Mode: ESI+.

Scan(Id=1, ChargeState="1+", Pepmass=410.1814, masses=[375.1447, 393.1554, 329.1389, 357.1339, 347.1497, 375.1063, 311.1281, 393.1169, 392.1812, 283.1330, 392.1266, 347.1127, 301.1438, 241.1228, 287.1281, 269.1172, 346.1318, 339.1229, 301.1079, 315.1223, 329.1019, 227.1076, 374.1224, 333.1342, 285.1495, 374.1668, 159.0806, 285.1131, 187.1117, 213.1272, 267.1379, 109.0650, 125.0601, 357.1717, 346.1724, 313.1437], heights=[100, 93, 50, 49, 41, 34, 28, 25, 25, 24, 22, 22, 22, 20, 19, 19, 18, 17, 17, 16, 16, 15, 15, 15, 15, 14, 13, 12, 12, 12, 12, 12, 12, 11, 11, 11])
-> Ion C20H28NO8+, likely [M+NH4]+ of C20H24O8; structure open. RT = 260 s.
Assigned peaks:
m/z 393.1554 C20H25O8+ (NH3 lost)
m/z 375.1447 C20H23O7+ (H2O + NH3 lost)
m/z 357.1339 C20H21O6+ (2 H2O + NH3 lost)
m/z 347.1497 C19H23O6+ (CH5NO2 lost)
m/z 347.1127 C18H19O7+ (C2H9NO lost)
m/z 339.1229 C20H19O5+ (H9NO3 lost)
m/z 333.1342 C18H21O6+ (C2H7NO2 lost)
m/z 329.1389 C19H21O5+ (CH7NO3 lost)
m/z 329.1019 C18H17O6+ (C2H11NO2 lost)
m/z 315.1223 C18H19O5+ (C2H9NO3 lost)
m/z 313.1437 C19H21O4+ (CH7NO4 lost)
m/z 311.1281 C19H19O4+ (CH9NO4 lost)
m/z 301.1438 C18H21O4+
m/z 301.1079 C17H17O5+
m/z 287.1281 C17H19O4+
m/z 285.1131 C17H17O4+
m/z 283.1330 C18H19O3+
m/z 269.1172 C17H17O3+
m/z 267.1379 C18H19O2+
m/z 241.1228 C16H17O2+
m/z 227.1076 C15H15O2+
m/z 213.1272 C15H17O+
m/z 187.1117 C13H15O+
m/z 159.0806 C11H11O+
m/z 125.0601 C7H9O2+
m/z 109.0650 C7H9O+

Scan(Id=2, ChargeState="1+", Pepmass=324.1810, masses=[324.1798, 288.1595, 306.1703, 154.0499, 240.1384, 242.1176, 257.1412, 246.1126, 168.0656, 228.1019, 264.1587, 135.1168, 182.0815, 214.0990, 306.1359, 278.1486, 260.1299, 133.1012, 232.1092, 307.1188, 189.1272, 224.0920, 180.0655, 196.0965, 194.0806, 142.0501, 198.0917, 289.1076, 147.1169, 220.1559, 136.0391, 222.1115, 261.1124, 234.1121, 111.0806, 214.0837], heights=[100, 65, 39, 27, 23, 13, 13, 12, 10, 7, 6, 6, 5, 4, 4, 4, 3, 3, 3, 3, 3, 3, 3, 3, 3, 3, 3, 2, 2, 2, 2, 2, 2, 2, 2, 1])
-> Ion C17H26NO5+, likely [M+H]+ of C17H25NO5; structure open. RT = 264 s.
Assigned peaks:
m/z 324.1798 C17H26NO5+ precursor
m/z 306.1703 C17H24NO4+ (H2O lost)
m/z 288.1595 C17H22NO3+ (2 H2O lost)
m/z 264.1587 C15H22NO3+ (C2H4O2 lost)
m/z 257.1412 C16H19NO2+•
m/z 246.1126 C14H16NO3+ (C3H10O2 lost)
m/z 242.1176 C15H16NO2+ (C2H10O3 lost)
m/z 240.1384 C16H18NO+ (CH8O4 lost)
m/z 228.1019 C14H14NO2+ (C3H12O3 lost)
m/z 224.0920 C11H14NO4+
m/z 196.0965 C10H14NO3+
m/z 194.0806 C10H12NO3+
m/z 189.1272 C13H17O+
m/z 182.0815 C9H12NO3+
m/z 180.0655 C9H10NO3+
m/z 168.0656 C8H10NO3+
m/z 154.0499 C7H8NO3+
m/z 142.0501 C6H8NO3+
m/z 135.1168 C10H15+
m/z 133.1012 C10H13+

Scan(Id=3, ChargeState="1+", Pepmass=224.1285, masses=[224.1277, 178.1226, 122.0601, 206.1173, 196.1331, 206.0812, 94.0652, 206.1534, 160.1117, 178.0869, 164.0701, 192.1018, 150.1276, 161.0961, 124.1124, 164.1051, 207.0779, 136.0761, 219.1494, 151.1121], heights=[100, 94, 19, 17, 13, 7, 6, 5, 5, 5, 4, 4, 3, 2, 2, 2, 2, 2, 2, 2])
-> Composition C12H18NO3+; not identified further. RT = 264 s.
Assigned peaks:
m/z 224.1277 C12H18NO3+ precursor
m/z 206.1173 C12H16NO2+ (H2O lost)
m/z 196.1331 C11H18NO2+ (CO lost)
m/z 192.1018 C11H14NO2+ (CH4O lost)
m/z 178.1226 C11H16NO+ (CH2O2 lost)
m/z 178.0869 C10H12NO2+ (C2H6O lost)
m/z 164.0701 C9H10NO2+ (C3H8O lost)
m/z 160.1117 C11H14N+ (CH2O2 + H2O lost)
m/z 122.0601 C7H8NO+
m/z 94.0652 C6H8N+

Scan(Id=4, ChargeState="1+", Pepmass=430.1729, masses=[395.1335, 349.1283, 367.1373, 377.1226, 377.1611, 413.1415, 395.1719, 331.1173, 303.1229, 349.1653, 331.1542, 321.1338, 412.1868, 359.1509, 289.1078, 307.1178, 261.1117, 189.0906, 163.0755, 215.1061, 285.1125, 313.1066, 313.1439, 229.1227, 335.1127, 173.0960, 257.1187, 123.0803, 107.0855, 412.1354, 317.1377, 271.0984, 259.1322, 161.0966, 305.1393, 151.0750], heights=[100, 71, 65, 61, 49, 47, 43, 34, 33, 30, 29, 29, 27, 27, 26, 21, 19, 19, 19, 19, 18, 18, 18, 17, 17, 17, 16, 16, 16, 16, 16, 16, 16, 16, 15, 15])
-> Ion C19H28NO10+, likely [M+NH4]+ of C19H24O10; structure open. RT = 265 s.
Assigned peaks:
m/z 412.1354 C19H24O10+•
m/z 395.1335 C19H23O9+ (H2O + NH3 lost)
m/z 377.1226 C19H21O8+ (2 H2O + NH3 lost)
m/z 349.1283 C18H21O7+ (CH7NO3 lost)
m/z 335.1127 C17H19O7+ (C2H9NO3 lost)
m/z 331.1173 C18H19O6+ (CH9NO4 lost)
m/z 321.1338 C17H21O6+
m/z 317.1377 C18H21O5+
m/z 313.1066 C18H17O5+
m/z 307.1178 C16H19O6+
m/z 305.1393 C17H21O5+
m/z 303.1229 C17H19O5+
m/z 289.1078 C16H17O5+
m/z 285.1125 C17H17O4+
m/z 261.1117 C15H17O4+
m/z 259.1322 C16H19O3+
m/z 229.1227 C15H17O2+
m/z 215.1061 C14H15O2+
m/z 189.0906 C12H13O2+
m/z 173.0960 C12H13O+
m/z 163.0755 C10H11O2+
m/z 161.0966 C11H13O+
m/z 151.0750 C9H11O2+
m/z 123.0803 C8H11O+
m/z 107.0855 C8H11+

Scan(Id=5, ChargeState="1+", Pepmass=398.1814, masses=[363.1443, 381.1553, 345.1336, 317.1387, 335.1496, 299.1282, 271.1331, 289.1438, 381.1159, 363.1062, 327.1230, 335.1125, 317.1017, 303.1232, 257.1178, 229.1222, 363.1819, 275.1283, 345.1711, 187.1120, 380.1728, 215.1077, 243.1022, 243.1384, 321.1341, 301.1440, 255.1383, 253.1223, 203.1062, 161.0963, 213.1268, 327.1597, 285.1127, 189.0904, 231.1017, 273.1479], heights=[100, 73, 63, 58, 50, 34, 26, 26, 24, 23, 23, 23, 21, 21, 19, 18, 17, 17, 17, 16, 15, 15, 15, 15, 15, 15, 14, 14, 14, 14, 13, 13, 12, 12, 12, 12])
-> Composition C19H28NO8+; not identified further. RT = 266 s.
Assigned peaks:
m/z 381.1553 C19H25O8+ (NH3 lost)
m/z 363.1443 C19H23O7+ (H2O + NH3 lost)
m/z 345.1336 C19H21O6+ (2 H2O + NH3 lost)
m/z 335.1496 C18H23O6+ (CH5NO2 lost)
m/z 335.1125 C17H19O7+ (C2H9NO lost)
m/z 327.1230 C19H19O5+ (H9NO3 lost)
m/z 321.1341 C17H21O6+ (C2H7NO2 lost)
m/z 317.1387 C18H21O5+ (CH7NO3 lost)
m/z 317.1017 C17H17O6+ (C2H11NO2 lost)
m/z 303.1232 C17H19O5+ (C2H9NO3 lost)
m/z 301.1440 C18H21O4+ (CH7NO4 lost)
m/z 299.1282 C18H19O4+ (CH9NO4 lost)
m/z 289.1438 C17H21O4+
m/z 285.1127 C17H17O4+
m/z 275.1283 C16H19O4+
m/z 273.1479 C17H21O3+
m/z 271.1331 C17H19O3+
m/z 257.1178 C16H17O3+
m/z 255.1383 C17H19O2+
m/z 253.1223 C17H17O2+
m/z 243.1384 C16H19O2+
m/z 231.1017 C14H15O3+
m/z 229.1222 C15H17O2+
m/z 213.1268 C15H17O+
m/z 203.1062 C13H15O2+
m/z 189.0904 C12H13O2+
m/z 187.1120 C13H15O+
m/z 161.0963 C11H13O+

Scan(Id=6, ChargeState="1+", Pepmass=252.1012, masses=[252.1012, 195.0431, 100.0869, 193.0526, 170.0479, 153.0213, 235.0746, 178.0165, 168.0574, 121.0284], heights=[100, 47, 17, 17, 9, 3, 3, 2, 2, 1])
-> Tentative: Cycloguanil (C11H14ClN5, [M+H]+), CC1(C)N=C(N)N=C(N)N1c1ccc(Cl)cc1, or a close isomer. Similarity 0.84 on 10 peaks. RT = 271 s.
Assigned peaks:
m/z 252.1012 C11H15ClN5+ precursor
m/z 235.0746 C11H12ClN4+ (NH3 lost)
m/z 195.0431 C8H8ClN4+ (C3H7N lost)
m/z 193.0526 C10H10ClN2+ (CH5N3 lost)
m/z 178.0165 C8H5ClN3+ (C3H10N2 lost)
m/z 170.0479 C7H9ClN3+ (C4H6N2 lost)
m/z 168.0574 C9H11ClN+ (C2H4N4 lost)
m/z 153.0213 C7H6ClN2+ (C4H9N3 lost)
m/z 100.0869 C4H10N3+

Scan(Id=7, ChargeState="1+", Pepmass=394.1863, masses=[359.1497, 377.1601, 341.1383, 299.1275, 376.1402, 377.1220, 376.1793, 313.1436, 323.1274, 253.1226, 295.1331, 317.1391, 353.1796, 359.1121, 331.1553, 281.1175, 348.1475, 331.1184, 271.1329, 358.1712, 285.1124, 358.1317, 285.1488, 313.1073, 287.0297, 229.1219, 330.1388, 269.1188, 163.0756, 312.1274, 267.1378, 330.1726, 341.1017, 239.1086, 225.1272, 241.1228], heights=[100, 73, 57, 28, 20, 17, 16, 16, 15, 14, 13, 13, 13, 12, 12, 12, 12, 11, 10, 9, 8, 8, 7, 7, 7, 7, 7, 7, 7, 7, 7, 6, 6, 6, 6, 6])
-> Composition C20H28NO7+; not identified further. RT = 272 s.
Assigned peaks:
m/z 377.1601 C20H25O7+ (NH3 lost)
m/z 359.1497 C20H23O6+ (H2O + NH3 lost)
m/z 341.1383 C20H21O5+ (2 H2O + NH3 lost)
m/z 331.1184 C18H19O6+ (C2H9NO lost)
m/z 323.1274 C20H19O4+ (H9NO3 lost)
m/z 317.1391 C18H21O5+ (C2H7NO2 lost)
m/z 313.1436 C19H21O4+ (CH7NO3 lost)
m/z 313.1073 C18H17O5+ (C2H11NO2 lost)
m/z 299.1275 C18H19O4+ (C2H9NO3 lost)
m/z 295.1331 C19H19O3+ (CH9NO4 lost)
m/z 285.1488 C18H21O3+
m/z 285.1124 C17H17O4+
m/z 281.1175 C18H17O3+
m/z 271.1329 C17H19O3+
m/z 267.1378 C18H19O2+
m/z 253.1226 C17H17O2+
m/z 241.1228 C16H17O2+
m/z 229.1219 C15H17O2+
m/z 225.1272 C16H17O+
m/z 163.0756 C10H11O2+

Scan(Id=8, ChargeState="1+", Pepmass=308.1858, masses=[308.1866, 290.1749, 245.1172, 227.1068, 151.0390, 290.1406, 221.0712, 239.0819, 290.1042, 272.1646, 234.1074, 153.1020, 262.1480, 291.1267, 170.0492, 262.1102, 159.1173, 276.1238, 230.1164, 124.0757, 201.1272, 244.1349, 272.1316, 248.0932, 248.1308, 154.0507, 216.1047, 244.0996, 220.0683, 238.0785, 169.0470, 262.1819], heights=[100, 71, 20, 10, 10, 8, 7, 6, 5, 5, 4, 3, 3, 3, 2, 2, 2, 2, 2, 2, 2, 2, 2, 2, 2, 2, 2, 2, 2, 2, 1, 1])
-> Composition C17H26NO4+; not identified further. RT = 275 s.
Assigned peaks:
m/z 308.1866 C17H26NO4+ precursor
m/z 290.1749 C17H24NO3+ (H2O lost)
m/z 272.1646 C17H22NO2+ (2 H2O lost)
m/z 245.1172 C15H17O3+ (C2H9NO lost)
m/z 227.1068 C15H15O2+ (C2H11NO2 lost)
m/z 151.0390 C8H7O3+

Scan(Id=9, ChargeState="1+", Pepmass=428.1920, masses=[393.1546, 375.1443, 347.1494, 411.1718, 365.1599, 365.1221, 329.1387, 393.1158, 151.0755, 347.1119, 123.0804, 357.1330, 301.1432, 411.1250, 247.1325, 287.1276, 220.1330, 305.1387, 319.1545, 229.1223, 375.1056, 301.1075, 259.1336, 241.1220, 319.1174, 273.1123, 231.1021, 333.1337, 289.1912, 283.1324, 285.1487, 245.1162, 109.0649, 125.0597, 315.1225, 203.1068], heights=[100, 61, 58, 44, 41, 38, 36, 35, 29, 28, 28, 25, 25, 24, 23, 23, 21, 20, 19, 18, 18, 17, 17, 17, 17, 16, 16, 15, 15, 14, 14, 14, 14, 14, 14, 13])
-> Composition C20H30NO9+; not identified further. RT = 275 s.
Assigned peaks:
m/z 393.1546 C20H25O8+ (H2O + NH3 lost)
m/z 375.1443 C20H23O7+ (2 H2O + NH3 lost)
m/z 365.1599 C19H25O7+ (CH5NO2 lost)
m/z 365.1221 C18H21O8+ (C2H9NO lost)
m/z 357.1330 C20H21O6+ (H9NO3 lost)
m/z 347.1494 C19H23O6+ (CH7NO3 lost)
m/z 347.1119 C18H19O7+ (C2H11NO2 lost)
m/z 333.1337 C18H21O6+ (C2H9NO3 lost)
m/z 329.1387 C19H21O5+ (CH9NO4 lost)
m/z 319.1545 C18H23O5+
m/z 319.1174 C17H19O6+
m/z 315.1225 C18H19O5+
m/z 305.1387 C17H21O5+
m/z 301.1432 C18H21O4+
m/z 301.1075 C17H17O5+
m/z 287.1276 C17H19O4+
m/z 285.1487 C18H21O3+
m/z 283.1324 C18H19O3+
m/z 259.1336 C16H19O3+
m/z 247.1325 C15H19O3+
m/z 231.1021 C14H15O3+
m/z 229.1223 C15H17O2+
m/z 220.1330 C13H18NO2+
m/z 203.1068 C13H15O2+
m/z 151.0755 C9H11O2+
m/z 125.0597 C7H9O2+
m/z 123.0804 C8H11O+
m/z 109.0649 C7H9O+

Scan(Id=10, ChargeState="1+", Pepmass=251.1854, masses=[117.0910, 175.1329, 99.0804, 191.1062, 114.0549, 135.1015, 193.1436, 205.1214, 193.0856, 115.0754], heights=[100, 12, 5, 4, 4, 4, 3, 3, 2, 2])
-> Ion C12H27O5+, likely [M+H]+ of C12H26O5; structure open. RT = 276 s.
Assigned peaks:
m/z 175.1329 C9H19O3+ (C3H8O2 lost)
m/z 117.0910 C6H13O2+
m/z 99.0804 C6H11O+
Chance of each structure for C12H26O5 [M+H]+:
CC(O)COCC(C)OC(C)COCC(C)O, p=29%
Tetrapropylene glycol, CC(O)COC(C)COC(C)COC(C)CO, p=18%
CC(O)COC(C)COCC(C)OCC(C)O, p=17%
1-[2-[2-(2-hydroxypropoxy)propoxy]propoxy]propan-2-ol, CC(O)COCC(C)OCC(C)OCC(C)O, p=9%
3-[3-[3-(3-hydroxypropoxy)propoxy]propoxy]propan-1-ol, OCCCOCCCOCCCOCCCO, p=9%
something else, p=18%

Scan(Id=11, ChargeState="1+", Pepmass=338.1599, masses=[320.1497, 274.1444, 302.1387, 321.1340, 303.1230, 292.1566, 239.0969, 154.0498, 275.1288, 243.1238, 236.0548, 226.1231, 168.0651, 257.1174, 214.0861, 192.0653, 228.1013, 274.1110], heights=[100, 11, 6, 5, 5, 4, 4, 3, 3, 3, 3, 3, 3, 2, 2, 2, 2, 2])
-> Ion C17H24NO6+, likely [M+H]+ of C17H23NO6; structure open. RT = 278 s.
Assigned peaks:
m/z 321.1340 C17H21O6+ (NH3 lost)
m/z 320.1497 C17H22NO5+ (H2O lost)
m/z 303.1230 C17H19O5+ (H2O + NH3 lost)
m/z 302.1387 C17H20NO4+ (2 H2O lost)
m/z 274.1444 C16H20NO3+ (CH2O2 + H2O lost)

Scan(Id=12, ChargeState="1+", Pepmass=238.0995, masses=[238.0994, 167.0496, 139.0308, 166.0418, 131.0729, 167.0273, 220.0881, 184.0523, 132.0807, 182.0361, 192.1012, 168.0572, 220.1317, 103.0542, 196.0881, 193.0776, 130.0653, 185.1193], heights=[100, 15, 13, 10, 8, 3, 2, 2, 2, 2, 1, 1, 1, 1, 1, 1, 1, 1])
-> Composition C13H17ClNO+; not identified further. RT = 283 s.
Assigned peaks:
m/z 238.0994 C13H17ClNO+ precursor
m/z 220.0881 C13H15ClN+ (H2O lost)
m/z 196.0881 C11H15ClN+ (C2H2O lost)
m/z 193.0776 C12H14Cl+ (CH3NO lost)
m/z 184.0523 C9H11ClNO+ (C4H6 lost)
m/z 182.0361 C9H9ClNO+ (C4H8 lost)
m/z 168.0572 C9H11ClN+ (C4H6O lost)
m/z 167.0496 C9H10ClN+•
m/z 166.0418 C9H9ClN+ (C4H8O lost)
m/z 139.0308 C8H8Cl+ (C5H9NO lost)
m/z 132.0807 C9H10N+
m/z 131.0729 C9H9N+•
m/z 103.0542 C8H7+

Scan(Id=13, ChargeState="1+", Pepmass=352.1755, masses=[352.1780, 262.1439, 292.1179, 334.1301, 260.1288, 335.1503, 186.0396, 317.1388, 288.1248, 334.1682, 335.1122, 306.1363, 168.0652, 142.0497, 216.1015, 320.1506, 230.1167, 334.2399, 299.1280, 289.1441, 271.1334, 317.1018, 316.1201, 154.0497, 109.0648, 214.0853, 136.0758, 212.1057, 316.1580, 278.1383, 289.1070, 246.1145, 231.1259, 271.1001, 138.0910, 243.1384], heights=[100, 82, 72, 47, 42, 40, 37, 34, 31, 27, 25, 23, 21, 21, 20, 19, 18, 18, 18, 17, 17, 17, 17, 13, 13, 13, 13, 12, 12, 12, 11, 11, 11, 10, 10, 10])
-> Composition C18H26NO6+; not identified further. RT = 284 s.
Assigned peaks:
m/z 352.1780 C18H26NO6+ precursor
m/z 317.1388 C18H21O5+ (H2O + NH3 lost)
m/z 299.1280 C18H19O4+ (2 H2O + NH3 lost)
m/z 292.1179 C15H18NO5+ (C3H8O lost)
m/z 289.1441 C17H21O4+ (CH5NO2 lost)
m/z 289.1070 C16H17O5+ (C2H9NO lost)
m/z 278.1383 C15H20NO4+ (C3H6O2 lost)
m/z 271.1334 C17H19O3+ (CH7NO3 lost)
m/z 262.1439 C15H20NO3+ (C3H6O3 lost)
m/z 260.1288 C15H18NO3+ (C3H8O3 lost)
m/z 243.1384 C16H19O2+
m/z 231.1259 C14H17NO2+•
m/z 230.1167 C14H16NO2+
m/z 216.1015 C13H14NO2+
m/z 186.0396 C7H8NO5+
m/z 168.0652 C8H10NO3+
m/z 154.0497 C7H8NO3+
m/z 142.0497 C6H8NO3+
m/z 138.0910 C8H12NO+
m/z 136.0758 C8H10NO+
m/z 109.0648 C7H9O+

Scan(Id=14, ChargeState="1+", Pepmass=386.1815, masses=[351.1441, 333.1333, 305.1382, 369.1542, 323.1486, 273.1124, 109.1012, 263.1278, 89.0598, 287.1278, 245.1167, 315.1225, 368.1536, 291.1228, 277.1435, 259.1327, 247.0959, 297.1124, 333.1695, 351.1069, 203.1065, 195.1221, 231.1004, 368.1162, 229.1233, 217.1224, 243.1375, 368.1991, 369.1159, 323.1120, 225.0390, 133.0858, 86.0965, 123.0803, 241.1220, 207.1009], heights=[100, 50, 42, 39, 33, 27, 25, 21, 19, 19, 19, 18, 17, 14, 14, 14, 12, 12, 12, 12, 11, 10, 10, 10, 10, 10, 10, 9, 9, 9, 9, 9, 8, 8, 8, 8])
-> Composition C18H28NO8+; not identified further. RT = 287 s.
Assigned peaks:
m/z 369.1542 C18H25O8+ (NH3 lost)
m/z 351.1441 C18H23O7+ (H2O + NH3 lost)
m/z 333.1333 C18H21O6+ (2 H2O + NH3 lost)
m/z 323.1486 C17H23O6+ (CH5NO2 lost)
m/z 323.1120 C16H19O7+ (C2H9NO lost)
m/z 315.1225 C18H19O5+ (H9NO3 lost)
m/z 305.1382 C17H21O5+ (CH7NO3 lost)
m/z 297.1124 C18H17O4+ (H11NO4 lost)
m/z 291.1228 C16H19O5+ (C2H9NO3 lost)
m/z 287.1278 C17H19O4+ (CH9NO4 lost)
m/z 277.1435 C16H21O4+
m/z 273.1124 C16H17O4+
m/z 263.1278 C15H19O4+
m/z 259.1327 C16H19O3+
m/z 245.1167 C15H17O3+
m/z 243.1375 C16H19O2+
m/z 241.1220 C16H17O2+
m/z 229.1233 C15H17O2+
m/z 225.0390 C10H9O6+
m/z 217.1224 C14H17O2+
m/z 207.1009 C12H15O3+
m/z 203.1065 C13H15O2+
m/z 195.1221 C8H19O5+
m/z 133.0858 C6H13O3+
m/z 123.0803 C8H11O+
m/z 109.1012 C8H13+
m/z 89.0598 C4H9O2+

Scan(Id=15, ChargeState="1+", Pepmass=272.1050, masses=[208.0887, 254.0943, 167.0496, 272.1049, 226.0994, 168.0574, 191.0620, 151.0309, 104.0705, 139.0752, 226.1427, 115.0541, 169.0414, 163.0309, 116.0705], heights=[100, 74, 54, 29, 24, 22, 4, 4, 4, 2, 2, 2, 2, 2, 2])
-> Ion C13H19ClNO3+, likely [M+H]+ of C13H18ClNO3; structure open. RT = 287 s.
Assigned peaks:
m/z 272.1049 C13H19ClNO3+ precursor
m/z 254.0943 C13H17ClNO2+ (H2O lost)
m/z 226.0994 C12H17ClNO+ (CH2O2 lost)
m/z 208.0887 C12H15ClN+ (CH2O2 + H2O lost)
m/z 168.0574 C9H11ClN+
m/z 167.0496 C9H10ClN+•
Chance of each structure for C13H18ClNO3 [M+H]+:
CCC(NC(C)C(O)c1ccc(Cl)cc1)C(=O)O, p=47%
CCC(NCC(O)c1ccc(Cl)c(C)c1)C(=O)O, p=3%
something else, p=50%

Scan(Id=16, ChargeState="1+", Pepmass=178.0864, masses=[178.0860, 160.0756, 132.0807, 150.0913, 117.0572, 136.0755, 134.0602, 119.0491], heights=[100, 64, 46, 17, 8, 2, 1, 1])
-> Ion C10H12NO2+, likely [M+H]+ of C10H11NO2; structure open. RT = 292 s.
Assigned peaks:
m/z 178.0860 C10H12NO2+ precursor
m/z 160.0756 C10H10NO+ (H2O lost)
m/z 150.0913 C9H12NO+ (CO lost)
m/z 132.0807 C9H10N+ (CH2O2 lost)
m/z 117.0572 C8H7N+•

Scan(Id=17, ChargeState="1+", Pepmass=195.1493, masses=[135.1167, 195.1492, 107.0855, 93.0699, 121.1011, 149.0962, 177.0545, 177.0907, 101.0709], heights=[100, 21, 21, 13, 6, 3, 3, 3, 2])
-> Composition C11H19N2O+; not identified further. RT = 293 s.
Assigned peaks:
m/z 195.1492 C11H19N2O+ precursor
m/z 135.1167 C10H15+ (CH4N2O lost)
m/z 121.1011 C9H13+ (C2H6N2O lost)
m/z 107.0855 C8H11+ (C3H8N2O lost)
m/z 93.0699 C7H9+

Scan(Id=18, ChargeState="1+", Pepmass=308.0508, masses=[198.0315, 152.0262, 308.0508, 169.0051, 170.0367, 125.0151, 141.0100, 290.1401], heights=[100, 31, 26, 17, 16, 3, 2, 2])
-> [M+H]+ of Clopidogrel carboxylic acid (C15H14ClNO2S); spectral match. O=C(O)C(c1ccccc1Cl)N1CCc2sccc2C1. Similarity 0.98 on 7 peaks. RT = 295 s.
Assigned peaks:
m/z 308.0508 C15H15ClNO2S+ precursor
m/z 198.0315 C9H9ClNO2+
m/z 170.0367 C8H9ClNO+
m/z 169.0051 C8H6ClO2+
m/z 152.0262 C8H7ClN+
m/z 141.0100 C7H6ClO+
m/z 125.0151 C7H6Cl+ chlorobenzyl

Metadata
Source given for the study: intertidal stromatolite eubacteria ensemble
Acquired on: Q Exactive
Extract: methanol (100%)
Site: S1
Material: pool water (dissolved organic matter)
Setting: stromatolite barrage pool
Method: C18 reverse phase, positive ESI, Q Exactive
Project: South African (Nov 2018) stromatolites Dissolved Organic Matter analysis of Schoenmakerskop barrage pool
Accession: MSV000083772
